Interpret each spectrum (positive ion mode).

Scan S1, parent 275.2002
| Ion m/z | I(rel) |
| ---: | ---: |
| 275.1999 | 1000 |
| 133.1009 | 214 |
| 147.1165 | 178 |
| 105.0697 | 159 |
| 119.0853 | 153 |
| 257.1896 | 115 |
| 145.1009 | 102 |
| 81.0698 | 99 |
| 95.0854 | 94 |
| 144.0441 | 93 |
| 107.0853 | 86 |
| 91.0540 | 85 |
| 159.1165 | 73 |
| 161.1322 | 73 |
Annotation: Ion formula C18H27O2+; adduct and structure open. Observed at 267 s.
Fragment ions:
81.0698 C6H9+
91.0540 C7H7+
95.0854 C7H11+
105.0697 C8H9+
107.0853 C8H11+
119.0853 C9H11+
133.1009 C10H13+
145.1009 C11H13+
147.1165 C11H15+
159.1165 C12H15+
161.1322 C12H17+
257.1896 C18H25O+ loss of H2O
275.1999 C18H27O2+ precursor

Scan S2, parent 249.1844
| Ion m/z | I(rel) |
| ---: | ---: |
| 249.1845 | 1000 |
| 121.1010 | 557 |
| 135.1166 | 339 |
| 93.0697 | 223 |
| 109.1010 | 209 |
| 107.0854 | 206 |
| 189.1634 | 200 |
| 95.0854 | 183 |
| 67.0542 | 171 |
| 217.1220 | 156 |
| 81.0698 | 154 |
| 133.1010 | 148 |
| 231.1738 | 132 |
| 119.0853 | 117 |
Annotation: Ion formula C16H25O2+; adduct and structure open. Observed at 265 s.
Fragment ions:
67.0542 C5H7+
81.0698 C6H9+
93.0697 C7H9+
95.0854 C7H11+
107.0854 C8H11+
109.1010 C8H13+
119.0853 C9H11+
133.1010 C10H13+
135.1166 C10H15+
189.1634 C14H21+ loss of C2H4O2
231.1738 C16H23O+ loss of H2O
249.1845 C16H25O2+ precursor

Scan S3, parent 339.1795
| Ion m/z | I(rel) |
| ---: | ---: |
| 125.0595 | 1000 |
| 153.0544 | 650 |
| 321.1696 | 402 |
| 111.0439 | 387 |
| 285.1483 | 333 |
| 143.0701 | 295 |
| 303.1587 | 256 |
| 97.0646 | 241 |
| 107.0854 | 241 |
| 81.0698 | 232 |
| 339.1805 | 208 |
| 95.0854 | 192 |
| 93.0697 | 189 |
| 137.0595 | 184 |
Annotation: Ion formula C18H27O6+; adduct and structure open. Observed at 266 s.
Fragment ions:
81.0698 C6H9+
93.0697 C7H9+
95.0854 C7H11+
97.0646 C6H9O+
107.0854 C8H11+
111.0439 C6H7O2+
125.0595 C7H9O2+
137.0595 C8H9O2+
143.0701 C7H11O3+
153.0544 C8H9O3+
285.1483 C18H21O3+ loss of 3 H2O
303.1587 C18H23O4+ loss of 2 H2O
321.1696 C18H25O5+ loss of H2O
339.1805 C18H27O6+ precursor

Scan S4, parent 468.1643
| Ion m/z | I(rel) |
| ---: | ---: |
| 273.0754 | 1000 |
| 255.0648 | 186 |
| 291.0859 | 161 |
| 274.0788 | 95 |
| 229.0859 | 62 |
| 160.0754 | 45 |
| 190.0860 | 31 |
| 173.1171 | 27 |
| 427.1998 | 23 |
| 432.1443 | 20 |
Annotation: Ion formula C25H26NO8+; adduct and structure open. Observed at 266 s.
Fragment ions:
160.0754 C10H10NO+
229.0859 C14H13O3+
255.0648 C15H11O4+
273.0754 C15H13O5+
291.0859 C15H15O6+

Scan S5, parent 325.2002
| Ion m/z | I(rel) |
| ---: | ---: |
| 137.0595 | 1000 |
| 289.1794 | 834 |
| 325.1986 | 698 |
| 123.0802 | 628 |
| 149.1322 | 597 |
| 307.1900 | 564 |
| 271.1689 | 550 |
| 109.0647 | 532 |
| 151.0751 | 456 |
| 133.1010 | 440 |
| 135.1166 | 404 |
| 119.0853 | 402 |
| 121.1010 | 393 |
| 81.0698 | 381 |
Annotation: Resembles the [M+H-H2O]+ spectrum of FA 18:2;O3 (m/z 311.2217); the precursor differs by +O -H2. Ion formula C18H29O5+. The formula is firmer than the structure. Observed at 267 s.
Fragment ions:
81.0698 C6H9+
109.0647 C7H9O+
119.0853 C9H11+
123.0802 C8H11O+
133.1010 C10H13+
135.1166 C10H15+
137.0595 C8H9O2+
149.1322 C11H17+
151.0751 C9H11O2+
271.1689 C18H23O2+ loss of 3 H2O
289.1794 C18H25O3+ loss of 2 H2O
307.1900 C18H27O4+ loss of H2O
325.1986 C18H29O5+ precursor

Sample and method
Source: Alternaria
Instrument: Q Exactive
Method: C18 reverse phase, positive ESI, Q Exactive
Extract: ethyl acetate
Time: 3 weeks
Material: fungal culture extract
Data set: Chemical and Genetic Fungal Diversity
